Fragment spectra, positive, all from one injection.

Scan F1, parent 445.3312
445.332 = 37 "precursor"
428.324 = 20
427.320 = 100 "C28H43O3+ loss of H2O"
410.314 = 7
409.310 = 33 "C28H41O2+ loss of 2 H2O"
385.310 = 14 "C26H41O2+ loss of C2H4O2"
381.315 = 12 "C27H41O+ loss of CH2O2 + H2O"
339.232 = 4
303.195 = 6 "C19H27O3+"
301.180 = 5 "C19H25O3+"
285.185 = 8 "C19H25O2+"
283.169 = 11
191.107 = 4
189.091 = 10 "C12H13O2+"
177.091 = 5 "C11H13O2+"
161.132 = 5 "C12H17+"
159.117 = 4
149.132 = 7 "C11H17+"
147.117 = 6 "C11H15+"
145.101 = 6 "C11H13+"
135.117 = 5 "C10H15+"
133.101 = 8 "C10H13+"
125.132 = 18 "C9H17+"
123.117 = 4 "C9H15+"
121.101 = 6
119.085 = 4
109.101 = 6 "C8H13+"
107.086 = 9 "C8H11+"
105.070 = 4
95.085 = 7 "C7H11+"
93.070 = 5 "C7H9+"
83.085 = 26 "C6H11+"
81.070 = 8 "C6H9+"
81.034 = 11 "C5H5O+"
69.070 = 87 "C5H9+"
57.070 = 16 "C4H9+"
Result: Ion formula C28H45O4+; adduct and structure open. Retention 7.7 min.

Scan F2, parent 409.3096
409.310 = 100 "precursor"
392.303 = 6
391.299 = 28 "C28H39O+ loss of H2O"
363.268 = 13 "C26H35O+ loss of C2H6O"
321.222 = 8 "C23H29O+ loss of C5H12O"
285.185 = 13 "C19H25O2+"
283.169 = 8 "C19H23O2+"
268.178 = 6
267.174 = 46 "C19H23O+"
265.159 = 6 "C19H21O+"
227.143 = 4 "C16H19O+"
213.127 = 9 "C15H17O+"
211.115 = 5
197.133 = 5 "C15H17+"
195.117 = 5 "C15H15+"
191.107 = 12 "C12H15O2+"
185.132 = 5 "C14H17+"
173.096 = 18 "C12H13O+"
154.050 = 6
147.117 = 5 "C11H15+"
145.101 = 7 "C11H13+"
143.086 = 4 "C11H11+"
135.117 = 7 "C10H15+"
125.132 = 7 "C9H17+"
123.117 = 6 "C9H15+"
121.101 = 5
109.101 = 6 "C8H13+"
107.086 = 7 "C8H11+"
95.086 = 9 "C7H11+"
93.070 = 5 "C7H9+"
83.086 = 20 "C6H11+"
81.070 = 9 "C6H9+"
71.086 = 7 "C5H11+"
69.070 = 69 "C5H9+"
67.054 = 4 "C5H7+"
57.070 = 13 "C4H9+"
Result: Ion formula C28H41O2+; adduct and structure open. Likely class: Steroids and steroid derivatives. Retention 7.7 min.

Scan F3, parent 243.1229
243.123 = 55 "precursor"
183.102 = 2
165.091 = 1
145.050 = 2
127.039 = 25 "C6H7O3+"
117.091 = 2
109.028 = 9 "C6H5O2+"
100.084 = 3
99.080 = 100 "C6H11O+"
99.044 = 6 "C5H7O2+"
97.028 = 12 "C5H5O2+"
85.028 = 2
83.013 = 1
81.034 = 31 "C5H5O+"
72.089 = 2
71.086 = 68 "C5H11+"
71.049 = 2
69.034 = 21 "C4H5O+"
53.039 = 1
Result: Ion formula C12H19O5+; adduct and structure open. Retention 7.7 min.
Candidates for C12H22O7 [M+H-2H2O]+, with the chance of each: CCCCCC(=O)OCC1OC(O)C(O)C(O)C1O: 4%; [(2R,3R,4S,5R)-2,3,4,5-tetrahydroxy-6-oxohexyl] hexanoate, CCCCCC(=O)OCC(O)C(O)C(O)C(O)C=O: 4%; CCCCCC(=O)OC1C(O)C(O)OC(CO)C1O: 3%; not listed: 89%

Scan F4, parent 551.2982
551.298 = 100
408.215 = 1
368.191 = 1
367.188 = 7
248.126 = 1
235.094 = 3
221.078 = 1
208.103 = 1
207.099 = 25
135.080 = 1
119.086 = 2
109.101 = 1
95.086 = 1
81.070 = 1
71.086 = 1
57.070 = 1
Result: No confident match or formula. Retention 7.7 min.

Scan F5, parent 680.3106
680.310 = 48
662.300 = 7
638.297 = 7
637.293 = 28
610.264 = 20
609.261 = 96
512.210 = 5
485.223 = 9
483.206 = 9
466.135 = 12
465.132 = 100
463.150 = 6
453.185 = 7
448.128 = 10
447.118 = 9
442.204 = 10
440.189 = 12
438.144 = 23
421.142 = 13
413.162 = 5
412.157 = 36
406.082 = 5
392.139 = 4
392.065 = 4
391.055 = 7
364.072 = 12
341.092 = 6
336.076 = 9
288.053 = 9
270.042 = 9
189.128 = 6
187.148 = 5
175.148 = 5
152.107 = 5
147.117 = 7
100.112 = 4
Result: Not annotated. Retention 7.9 min.

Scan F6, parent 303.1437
285.222 = 3
285.133 = 3
261.076 = 7
258.148 = 2
257.227 = 11
243.123 = 6 "C12H19O5+ loss of C2H4O2"
201.164 = 2
187.060 = 14 "C8H11O5+"
169.050 = 3
167.107 = 4
149.133 = 12 "C11H17+"
147.117 = 2
145.049 = 2
139.112 = 3
137.133 = 4
135.117 = 11 "C10H15+"
127.039 = 48 "C6H7O3+"
123.117 = 30 "C9H15+"
121.101 = 7
113.060 = 39 "C6H9O2+"
109.101 = 8 "C8H13+"
109.028 = 21 "C6H5O2+"
107.086 = 4
103.039 = 2
100.084 = 3
99.080 = 100 "C6H11O+"
99.044 = 7 "C5H7O2+"
97.028 = 40 "C5H5O2+"
95.085 = 2
93.070 = 4
85.028 = 10 "C4H5O2+"
81.070 = 4
81.034 = 23 "C5H5O+"
72.089 = 2
71.086 = 79 "C5H11+"
69.034 = 9 "C4H5O+"
Result: Ion formula C14H23O7+; adduct and structure open. Retention 7.7 min.

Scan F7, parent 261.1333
261.133 = 9 "precursor"
243.210 = 1
243.123 = 11 "C12H19O5+ loss of H2O"
217.086 = 1
205.086 = 2
183.102 = 2
177.091 = 2
145.050 = 6 "C6H9O4+"
127.039 = 15 "C6H7O3+"
117.091 = 4 "C6H13O2+"
109.028 = 8 "C6H5O2+"
100.084 = 3
99.080 = 100 "C6H11O+"
99.044 = 3
97.028 = 19 "C5H5O2+"
85.028 = 20 "C4H5O2+"
81.070 = 1
81.034 = 8 "C5H5O+"
72.089 = 2
71.086 = 67 "C5H11+"
71.049 = 1
69.034 = 11 "C4H5O+"
61.029 = 4
57.034 = 1
Result: Ion formula C12H21O6+; adduct and structure open. Retention 7.7 min.

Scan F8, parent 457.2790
439.360 = 3
377.074 = 2
341.196 = 6 "C18H29O6+"
335.063 = 2
330.316 = 3
243.122 = 5 "C12H19O5+"
225.112 = 8 "C12H17O4+"
159.117 = 2
159.102 = 6 "C8H15O3+"
149.133 = 3
147.117 = 3
135.117 = 3
133.101 = 3
128.042 = 3
127.112 = 3
127.039 = 73 "C6H7O3+"
125.096 = 3
123.117 = 3
121.101 = 4
119.086 = 2
109.101 = 6 "C8H13+"
109.028 = 12 "C6H5O2+"
107.086 = 4 "C8H11+"
105.070 = 2
100.084 = 3
99.080 = 100 "C6H11O+"
97.028 = 3
95.086 = 5 "C7H11+"
93.070 = 2
83.085 = 2
81.070 = 5 "C6H9+"
81.034 = 14 "C5H5O+"
72.089 = 3
71.086 = 75 "C5H11+"
69.070 = 7 "C5H9+"
69.034 = 3
Result: Ion formula C24H41O8+; adduct and structure open. Retention 7.7 min.

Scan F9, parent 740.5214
600.506 = 11
599.503 = 38 "C39H67O4+"
542.458 = 3
433.234 = 2
338.277 = 3
337.274 = 22 "C21H37O3+"
307.282 = 13
306.279 = 100 "C20H36NO+"
263.237 = 3
227.200 = 13 "C14H27O2+"
215.128 = 6 "C11H19O4+"
177.088 = 2
161.132 = 2
149.132 = 2
147.117 = 2
137.133 = 2
135.117 = 3
133.101 = 3
123.117 = 5 "C9H15+"
121.101 = 4
120.966 = 2
119.086 = 2
109.101 = 7 "C8H13+"
107.086 = 4 "C8H11+"
105.070 = 2
97.101 = 4
95.086 = 16 "C7H11+"
93.070 = 6 "C7H9+"
91.054 = 3
83.086 = 6 "C6H11+"
81.070 = 19 "C6H9+"
79.054 = 4
69.070 = 8 "C5H9+"
67.054 = 15 "C5H7+"
57.070 = 2
55.055 = 3
Result: phosphatidylethanolamine; PE 36:4; C41H74NO8P; [M+H]+. Retention 7.7 min.

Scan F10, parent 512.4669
512.467 = 100 "precursor"
394.368 = 2
369.355 = 11
368.352 = 79 "C23H46NO2+"
345.240 = 1
328.321 = 7 "C20H42NO2+"
312.298 = 4
311.294 = 38 "C20H39O2+"
228.195 = 1
183.138 = 1
165.127 = 1
155.107 = 1
129.091 = 8 "C7H13O2+"
127.112 = 2
125.096 = 1
123.117 = 9 "C9H15+"
109.101 = 1
103.075 = 4 "C5H11O2+"
102.091 = 22 "C5H12NO+"
95.086 = 2
85.065 = 7 "C5H9O+"
84.081 = 4 "C5H10N+"
81.070 = 4 "C6H9+"
73.028 = 28 "C3H5O2+"
69.070 = 1
62.060 = 9 "C2H8NO+"
59.049 = 4 "C3H7O+"
57.070 = 1
Result: Ion formula C31H62NO4+; adduct and structure open. Likely class: Fatty Acyls. Retention 7.9 min.

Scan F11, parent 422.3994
422.399 = 15 "precursor"
341.324 = 15
340.321 = 100 "C21H42NO2+ loss of C6H10"
284.267 = 4
283.263 = 29 "C18H35O2+"
123.117 = 1
102.091 = 23 "C5H12NO+"
84.081 = 4 "C5H10N+"
Result: Ion formula C27H52NO2+; adduct and structure open. Retention 7.8 min.

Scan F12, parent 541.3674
524.360 = 9
523.357 = 46 "C29H51N2O4S+ loss of H2O"
412.307 = 17
411.304 = 100 "C23H43N2O2S+"
340.321 = 4 "C21H42NO2+"
335.278 = 5
334.274 = 40 "C21H36NO2+"
317.247 = 7
316.263 = 3
292.263 = 9 "C19H34NO+"
263.237 = 5 "C18H31O+"
261.127 = 15
184.097 = 5 "C9H14NO3+"
170.154 = 8 "C10H20NO+"
159.059 = 5 "C6H11N2OS+"
156.138 = 13 "C9H18NO+"
149.074 = 94 "C5H13N2OS+"
142.086 = 6 "C7H12NO2+"
132.048 = 21 "C5H10NOS+"
131.064 = 16 "C5H11N2S+"
123.117 = 6 "C9H15+"
121.101 = 3
120.048 = 5 "C4H10NOS+"
114.037 = 9 "C5H8NS+"
109.101 = 6 "C8H13+"
102.037 = 19 "C4H8NS+"
95.086 = 11 "C7H11+"
93.070 = 3
88.022 = 3
83.086 = 3
81.070 = 13 "C6H9+"
78.037 = 11 "C2H8NS+"
72.044 = 12 "C3H6NO+"
69.070 = 3
67.054 = 6 "C5H7+"
59.049 = 3
Result: Ion C29H53N2O5S+, likely [M+H]+ of C29H52N2O5S; structure open. Likely class: Fatty Acyls. Retention 7.7 min.
Candidates for C29H52N2O5S [M+H]+, with the chance of each: CCCCCC=CCC=CCCCCCCCC(=O)SCCNC(=O)CCNC(=O)C(O)C(C)(C)CO (in silico): 21%; not listed: 79%

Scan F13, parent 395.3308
395.330 = 29 "precursor"
378.323 = 3
377.320 = 13 "C28H41+ loss of H2O"
311.237 = 9 "C22H31O+ loss of C6H12"
307.242 = 4 "C23H31+ loss of C5H12O"
293.226 = 8 "C22H29+"
271.206 = 4
269.190 = 7 "C19H25O+"
253.195 = 9 "C19H25+"
251.179 = 13 "C19H23+"
237.164 = 3
225.164 = 3
223.148 = 3
213.164 = 6 "C16H21+"
211.148 = 9 "C16H19+"
209.133 = 3
199.148 = 7 "C15H19+"
197.133 = 4 "C15H17+"
185.132 = 4
183.117 = 3
171.117 = 3
159.117 = 3
157.101 = 4
125.132 = 17 "C9H17+"
123.117 = 3
121.101 = 3
109.101 = 6 "C8H13+"
107.086 = 3
95.086 = 5 "C7H11+"
83.086 = 31 "C6H11+"
81.070 = 7 "C6H9+"
70.073 = 3
69.070 = 100 "C5H9+"
67.054 = 4
57.070 = 19 "C4H9+"
55.055 = 3
Result: Ion formula C28H43O+; adduct and structure open. Likely class: Steroids and steroid derivatives. Retention 7.7 min.

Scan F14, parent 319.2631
319.263 = 100 "precursor"
301.252 = 16 "C21H33O+ loss of H2O"
283.242 = 7 "C21H31+ loss of 2 H2O"
257.226 = 7 "C19H29+ loss of C2H6O2"
231.210 = 5 "C17H27+ loss of C4H8O2"
231.175 = 4 "C16H23O+ loss of C5H12O"
217.195 = 25 "C16H25+"
211.169 = 4 "C13H23O2+"
209.154 = 13 "C13H21O2+"
201.164 = 5 "C15H21+"
191.143 = 5 "C13H19O+"
189.164 = 5 "C14H21+"
187.148 = 5 "C14H19+"
175.148 = 8 "C13H19+"
173.132 = 4 "C13H17+"
163.148 = 23 "C12H19+"
161.132 = 10 "C12H17+"
149.132 = 7 "C11H17+"
147.117 = 8 "C11H15+"
143.107 = 4 "C8H15O2+"
137.133 = 6 "C10H17+"
135.117 = 15 "C10H15+"
133.101 = 11 "C10H13+"
123.117 = 44 "C9H15+"
121.101 = 31
119.086 = 7 "C9H11+"
109.101 = 39 "C8H13+"
107.086 = 11 "C8H11+"
97.101 = 5 "C7H13+"
95.086 = 15 "C7H11+"
93.070 = 4 "C7H9+"
85.065 = 4 "C5H9O+"
83.086 = 6 "C6H11+"
81.070 = 9 "C6H9+"
73.028 = 19 "C3H5O2+"
69.070 = 5 "C5H9+"
Result: Ion formula C21H35O2+; adduct and structure open. Retention 7.8 min.

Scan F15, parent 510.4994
510.499 = 100 "precursor"
493.473 = 3
492.488 = 2
492.311 = 1
384.395 = 1
367.369 = 1
310.310 = 8 "C20H40NO+"
255.230 = 5
185.173 = 5
184.170 = 94 "C11H22NO+"
170.154 = 1
167.106 = 2
127.112 = 5 "C8H15O+"
121.101 = 2
112.112 = 1
109.101 = 1
95.085 = 1
81.070 = 1
72.081 = 2
57.070 = 2
Result: Ion C31H64N3O2+, likely [M+H]+ of C31H63N3O2; structure open. Retention 7.7 min.
Candidates for C31H63N3O2 [M+H]+, with the chance of each: CCCCCCCCCCCCCCCC(=O)NCCCCNCCCNC(=O)CCCCCCC (in silico): 20%; not listed: 80%

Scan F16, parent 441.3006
441.300 = 18 "precursor"
423.289 = 19 "C28H39O3+ loss of H2O"
395.294 = 14 "C27H39O2+ loss of CH2O2"
381.278 = 11 "C26H37O2+ loss of C2H4O2"
354.287 = 16
353.284 = 91 "C25H37O+ loss of C3H4O3"
340.320 = 13
300.290 = 25
284.267 = 7
283.264 = 29 "C18H35O2+"
227.143 = 7 "C16H19O+"
201.164 = 14 "C15H21+"
199.112 = 8 "C14H15O+"
175.075 = 9 "C11H11O2+"
159.117 = 8 "C12H15+"
149.133 = 11 "C11H17+"
147.117 = 10 "C11H15+"
145.101 = 7 "C11H13+"
135.117 = 13 "C10H15+"
133.101 = 7 "C10H13+"
127.112 = 8 "C8H15O+"
125.132 = 8 "C9H17+"
125.096 = 10 "C8H13O+"
123.117 = 23 "C9H15+"
121.101 = 15
119.086 = 8 "C9H11+"
109.101 = 22 "C8H13+"
107.086 = 17 "C8H11+"
105.070 = 7 "C8H9+"
95.086 = 23 "C7H11+"
93.070 = 9 "C7H9+"
83.086 = 33 "C6H11+"
81.070 = 26 "C6H9+"
69.070 = 100 "C5H9+"
62.060 = 29
57.070 = 23 "C4H9+"
Result: Ion formula C28H41O4+; adduct and structure open. Retention 7.9 min.

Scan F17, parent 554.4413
554.440 = 49 "precursor"
537.500 = 1
536.517 = 1
366.336 = 4 "C23H44NO2+"
354.337 = 3
341.324 = 11
340.321 = 100 "C21H42NO2+"
300.289 = 2
284.267 = 4
283.263 = 42 "C18H35O2+"
185.173 = 2
184.170 = 51 "C11H22NO+"
170.154 = 1
133.050 = 2
128.107 = 2
127.112 = 2
124.120 = 1
123.117 = 32 "C9H15+"
115.039 = 7 "C5H7O3+"
102.091 = 27 "C5H12NO+"
95.086 = 2
84.081 = 5 "C5H10N+"
81.070 = 12 "C6H9+"
67.054 = 2
62.060 = 3
60.045 = 1
57.070 = 2
Result: Ion formula C32H60NO6+; adduct and structure open. Likely class: Fatty Acyls. Retention 7.9 min.

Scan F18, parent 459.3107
441.375 = 7
423.363 = 5
333.242 = 9 "C21H33O3+"
316.235 = 14
315.232 = 100 "C21H31O2+"
245.154 = 9 "C16H21O2+"
219.211 = 11 "C16H27+"
199.148 = 6 "C15H19+"
191.107 = 20 "C12H15O2+"
173.096 = 5 "C12H13O+"
163.148 = 9 "C12H19+"
161.132 = 5 "C12H17+"
149.132 = 52 "C11H17+"
147.117 = 12 "C11H15+"
145.101 = 7 "C11H13+"
137.132 = 5 "C10H17+"
135.117 = 14 "C10H15+"
133.101 = 7 "C10H13+"
127.112 = 9 "C8H15O+"
127.075 = 10 "C7H11O2+"
125.133 = 12 "C9H17+"
125.096 = 11 "C8H13O+"
123.117 = 11 "C9H15+"
121.101 = 16
119.086 = 6 "C9H11+"
109.101 = 14 "C8H13+"
107.086 = 18 "C8H11+"
99.080 = 5 "C6H11O+"
95.086 = 19 "C7H11+"
93.070 = 14 "C7H9+"
83.086 = 18 "C6H11+"
81.070 = 15 "C6H9+"
71.086 = 5 "C5H11+"
69.070 = 49 "C5H9+"
67.054 = 5 "C5H7+"
57.070 = 11 "C4H9+"
Result: Ion formula C28H43O5+; adduct and structure open. Likely class: Prenol lipids. Retention 7.9 min.

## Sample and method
Sample origin: Alternaria
Instrument: Q Exactive
Run details: time: 3 weeks; method: C18 reverse phase, positive ESI, Q Exactive; material: fungal culture extract; extract: ethyl acetate
Title: Chemical and Genetic Fungal Diversity
